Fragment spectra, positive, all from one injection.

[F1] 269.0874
strong (>30%): 104.993 186.995
medium (5-30%): 137.045 [C5H5N4O+ (C5H8O4 lost)]
C10H12N4O5, seen as [M+H]+; assigned to Inosine, O=c1nc[nH]c2c1ncn2C1OC(CO)C(O)C1O. Confidence 0.91. It comes off at 23 s.
Structure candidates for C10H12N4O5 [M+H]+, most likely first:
- 91% Inosine, O=c1nc[nH]c2c1ncn2C1OC(CO)C(O)C1O
- 9% other

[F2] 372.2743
strong (>30%): 337.238 [C20H33O4+ (H2O + NH3 lost)] 319.227 [C20H31O3+ (2 H2O + NH3 lost)] 372.272 [precursor] 301.216 [C20H29O2+ (H9NO3 lost)]
medium (5-30%): 137.059 355.251 [C20H35O5+ (NH3 lost)] 355.112 273.222 [C19H29O+ (CH9NO4 lost)] 283.208 [C20H27O+ (H11NO4 lost)] 155.070 [C8H11O3+] 101.060 [C5H9O2+] 81.071 [C6H9+] 161.096 [C11H13O+] 193.159 [C13H21O+ (C7H17NO4 lost)] 119.084 147.085 143.084 285.250
The ion is C20H38NO5+. Confidence 0.99. It comes off at 33 s.

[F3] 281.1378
strong (>30%): 135.081 [C9H11O+ (C6H10O4 lost)] 281.141 [precursor] 107.086 [C8H11+ (C7H10O5 lost)]
medium (5-30%): 69.035 129.056 147.065 [C6H11O4+ (C9H10O lost)] 119.086 [C9H11+ (C6H10O5 lost)] 85.029 [C4H5O2+ (C11H16O3 lost)] 105.070 [C8H9+ (C7H12O5 lost)] 91.055 [C7H7+ (C8H14O5 lost)] 263.202 57.036
weak (<5%): 55.057 111.045 [C6H7O2+ (C9H14O3 lost)] 99.049 83.049 [C5H7O+ (C10H14O4 lost)] 264.166 91.039
The ion is C15H21O5+. Confidence 1.00. It comes off at 38 s.
Structure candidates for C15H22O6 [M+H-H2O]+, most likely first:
- 27% Cc1ccc(C2OC(CO)C(O)C(C(O)CO)O2)cc1C
- 9% Cc1ccc(C2OCC(O)C(C(O)C(O)CO)O2)cc1C
- 7% Cc1ccc(C2OCC(O)C(C(O)C(O)CO)O2)c(C)c1
- 57% other

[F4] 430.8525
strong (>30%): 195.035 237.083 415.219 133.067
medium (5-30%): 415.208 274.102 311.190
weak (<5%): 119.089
Not annotated. It comes off at 38 s.

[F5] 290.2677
strong (>30%): 290.269 [precursor] 255.232 [C16H31O2+ (H2O + NH3 lost)] 237.221 [C16H29O+ (2 H2O + NH3 lost)]
medium (5-30%): 242.249 [C15H32NO+ (CH4O2 lost)] 219.210 [C16H27+ (H9NO3 lost)] 135.117 [C10H15+ (C6H21NO3 lost)] 149.133 [C11H17+ (C5H19NO3 lost)]
weak (<5%): 273.243 [C16H33O3+ (NH3 lost)] 163.148 121.101 [C9H13+ (C7H23NO3 lost)] 57.072 88.076 83.086 [C6H11+] 69.071 [C5H9+] 153.127 [C10H17O+ (C6H19NO2 lost)] 139.112 [C9H15O+ (C7H21NO2 lost)] 167.143 95.086 [C7H11+ (C9H25NO3 lost)]
The ion is C16H36NO3+. Confidence 1.00. It comes off at 51 s.

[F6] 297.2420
strong (>30%): 279.232 [C18H31O2+ (H2O lost)] 183.139 [C11H19O2+ (C7H14O lost)] 297.243 [precursor]
medium (5-30%): 251.237 [C17H31O+ (CH2O2 lost)] 261.221 [C18H29O+ (2 H2O lost)] 95.087 [C7H11+] 169.123 [C10H17O2+ (C8H16O lost)] 81.071 [C6H9+] 169.160 [C11H21O+ (C7H12O2 lost)] 233.225 243.209 121.100 135.116 [C10H15+ (C8H18O3 lost)] 67.057 153.129 [C10H17O+ (C8H16O2 lost)] 147.117 [C11H15+ (C7H18O3 lost)] 93.070 [C7H9+] 109.103
The ion is C18H33O3+. Confidence 1.00. It comes off at 53 s.

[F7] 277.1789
strong (>30%): 277.180 [precursor] 235.168 [C15H23O2+ (C2H2O lost)] 217.018 221.116 [C13H17O3+ (C4H8 lost)]
medium (5-30%): 98.976 157.018 179.107 [C11H15O2+ (C6H10O lost)] 217.046 159.117 [C12H15+ (C5H10O3 lost)] 217.155 177.093 161.099 183.117 [C14H15+ (C3H10O3 lost)] 131.085 [C10H11+ (C7H14O3 lost)] 159.078 144.092 57.071 199.032
Likely formula C17H24O3 ([M+H]+, ion C17H25O3+). Confidence 0.94. It comes off at 63 s.

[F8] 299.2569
strong (>30%): 281.247 [C18H33O2+ (H2O lost)] 299.253 186.999 263.236 [C18H31O+ (2 H2O lost)]
medium (5-30%): 245.227 [C18H29+ (3 H2O lost)] 130.938 239.002 217.018 81.071 [C6H9+] 95.086 [C7H11+] 253.255 [C17H33O+ (CH2O2 lost)] 147.115 155.143 [C10H19O+ (C8H16O2 lost)] 57.072 243.061 133.102 [C10H13+ (C8H22O3 lost)] 71.086 [C5H11+] 123.114
Likely formula C18H34O3 ([M+H]+, ion C18H35O3+). Class: Fatty Acyls. Confidence 0.94. It comes off at 66 s.
Structure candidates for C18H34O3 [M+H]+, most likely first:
- 16% 10-Oxooctadecanoic acid, CCCCCCCCC(=O)CCCCCCCCC(=O)O
- 7% FA 18:1+1O, CCCCCCCCC1OC1CCCCCCCC(=O)O
- 4% 9-Oxooctadecanoic acid, CCCCCCCCCC(=O)CCCCCCCC(=O)O
- 4% 8-oxo-octadecanoic acid, CCCCCCCCCCC(=O)CCCCCCC(=O)O
- 69% other

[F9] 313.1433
strong (>30%): 149.023 [C8H5O3+ (C11H16O lost)] 91.054 [C7H7+] 170.153
medium (5-30%): 295.265 253.152 313.140 205.085 [C12H13O3+ (C7H8O lost)] 193.099 187.180 169.176 105.032 115.053 271.156 279.234 119.091 118.087 59.070
weak (<5%): 121.029 [C7H5O2+ (C12H16O2 lost)]
Likely formula C19H20O4 ([M+H]+, ion C19H21O4+). Class: Benzene and substituted derivatives. Confidence 0.95. It comes off at 69 s.
Structure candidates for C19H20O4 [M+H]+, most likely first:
- 15% Neopentyl glycol dibenzoate, CC(C)(COC(=O)c1ccccc1)COC(=O)c1ccccc1
- 12% Benzyl butyl phthalate, CCCCOC(=O)c1ccccc1C(=O)OCc1ccccc1
- 73% other

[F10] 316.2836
strong (>30%): 281.248 [C18H33O2+ (H2O + NH3 lost)] 299.258 [C18H35O3+ (NH3 lost)]
medium (5-30%): 263.237 [C18H31O+ (2 H2O + NH3 lost)] 245.226 [C18H29+ (H9NO3 lost)] 155.143 316.287 [precursor] 95.087 [C7H11+] 81.071 [C6H9+] 253.253 [C17H33O+ (CH5NO2 lost)] 280.265 235.242 [C17H31+ (CH7NO3 lost)] 109.102 [C8H13+]
weak (<5%): 123.118 [C9H15+ (C9H23NO3 lost)] 57.072 97.101 [C7H13+] 71.086 [C5H11+] 161.132 [C12H17+ (C6H21NO3 lost)] 69.071
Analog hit: Nephromopsic acid | CCCCCCCCCCCCCC1OC(=O)C(C)C1C(=O)O | [M+NH4]+ | delta -27.9949 | -CO. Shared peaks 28, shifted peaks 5. Ion C18H38NO3+, neutral C18H34O3. The scaffold is a hypothesis. It comes off at 69 s.

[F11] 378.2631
strong (>30%): 100.113 [C6H14N+] 378.266 [precursor]
medium (5-30%): 279.093 83.086 [C6H11+]
weak (<5%): 201.045 257.971 361.229 55.057 279.159
Likely formula C22H35NO4 ([M+H]+, ion C22H36NO4+). Class: Benzene and substituted derivatives. Confidence 0.94. It comes off at 72 s.

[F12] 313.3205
strong (>30%): 313.322 [precursor]
medium (5-30%): 172.170 [C10H22NO+ (C9H19N lost)] 142.159 [C9H20N+ (C10H21NO lost)]
weak (<5%): 60.047 149.023 91.055 [C7H7+] 71.087 57.072 184.170 [C11H22NO+ (C8H19N lost)] 193.101
Likely formula C19H40N2O ([M+H]+, ion C19H41N2O+). Confidence 0.99. It comes off at 79 s.
Structure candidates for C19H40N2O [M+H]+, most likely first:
- 16% CCCCCCCCNCCC(=O)NCCCCCCCC (in silico)
- 84% other

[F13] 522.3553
strong (>30%): 184.073 [C5H15NO4P+] 522.354 [precursor]
medium (5-30%): 504.345 [C26H51NO6P+ (H2O lost)] 125.000 [C2H6O4P+]
weak (<5%): 86.098 [C5H12N+] 520.687
The ion is C26H53NO7P+. Confidence 1.00. It comes off at 100 s.

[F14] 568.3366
strong (>30%): 568.336 [precursor] 509.264 [C25H43NaO7P+ (C3H9N lost)]
medium (5-30%): 146.982 [C2H5NaO4P+] 385.272 363.290
weak (<5%): 86.097 566.522
Lipid LPC 20:3 (C28H52NO7P, [M+Na]+); chains and positions are not fixed. Confidence 0.93. It comes off at 100 s.

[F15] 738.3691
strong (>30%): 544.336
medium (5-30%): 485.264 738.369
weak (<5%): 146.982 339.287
Unassigned. It comes off at 105 s.

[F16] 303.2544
strong (>30%): 285.243 [C17H33O3+ (H2O lost)] 211.207 [C14H27O+ (C3H8O3 lost)]
medium (5-30%): 303.253 [precursor] 57.072 71.087 95.087 [C7H11+] 229.216 [C14H29O2+ (C3H6O2 lost)] 85.102 [C6H13+] 123.117 [C9H15+ (C8H20O4 lost)]
weak (<5%): 67.056 109.103 81.071 [C6H9+] 69.072 137.132 [C10H17+ (C7H18O4 lost)] 97.101 [C7H13+] 151.154
Lipid MG 14:0 (C17H34O4, [M+H]+), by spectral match. The spectrum gives chain length, not branching or attachment site. Belongs to monoacylglycerol. It comes off at 107 s.

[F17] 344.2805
strong (>30%): 235.206 [C16H27O+ (C3H11NO3 lost)] 217.195 [C16H25+ (C3H13NO4 lost)] 327.253 [C19H35O4+ (NH3 lost)] 309.244 [C19H33O3+ (H2O + NH3 lost)] 327.080
medium (5-30%): 344.283 [precursor] 119.086 [C9H11+] 133.102 [C10H13+] 161.132 95.086 [C7H11+] 81.072 135.117 [C10H15+] 151.147 [C11H19+ (C8H19NO4 lost)] 121.101 [C9H13+] 67.056 175.149 [C13H19+ (C6H19NO4 lost)] 147.117 [C11H15+ (C8H23NO4 lost)] 253.219
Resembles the [M+NH4]+ spectrum of Nephrosteranic acid (CCCCCCCCCCCC1OC(=O)C(C)C1C(=O)O, m/z 316.2482); the precursor differs by +C2H4. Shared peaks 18, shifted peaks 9. That gives C19H34O4 ([M+NH4]+). Treat the relationship as a lead only. It comes off at 109 s.

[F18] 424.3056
strong (>30%): 149.024 [C8H5O3+] 407.281 [C24H39O5+ (NH3 lost)]
medium (5-30%): 167.035 [C8H7O4+] 279.159 [C16H23O4+ (C8H19NO lost)] 129.127 [C8H17O+] 261.148
weak (<5%): 389.269 69.072 113.133 424.307 [precursor] 111.118 71.087 57.072
Likely formula C24H38O5 ([M+NH4]+, ion C24H42NO5+). Confidence 0.99. It comes off at 109 s.

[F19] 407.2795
strong (>30%): 149.024 [C8H5O3+]
medium (5-30%): 167.035 [C8H7O4+] 279.159 [C16H23O4+ (C8H16O lost)] 407.281 [precursor]
weak (<5%): 121.028 325.210 71.088 57.074
Likely formula C24H38O5 ([M+H]+, ion C24H39O5+). Confidence 0.99. It comes off at 120 s.

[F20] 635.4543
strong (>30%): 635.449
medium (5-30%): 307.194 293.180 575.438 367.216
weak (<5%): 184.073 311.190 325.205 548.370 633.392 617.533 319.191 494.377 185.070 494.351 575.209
Unknown. It comes off at 126 s.

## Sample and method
Organism or sample type: Homo sapiens
Sample: material: cultured liver cells; method: positive mode QTOF; strain: Huh-7
Title: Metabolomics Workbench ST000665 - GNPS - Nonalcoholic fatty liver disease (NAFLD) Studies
Tags: Metabolomics Workbench, ST000665, MS analysis
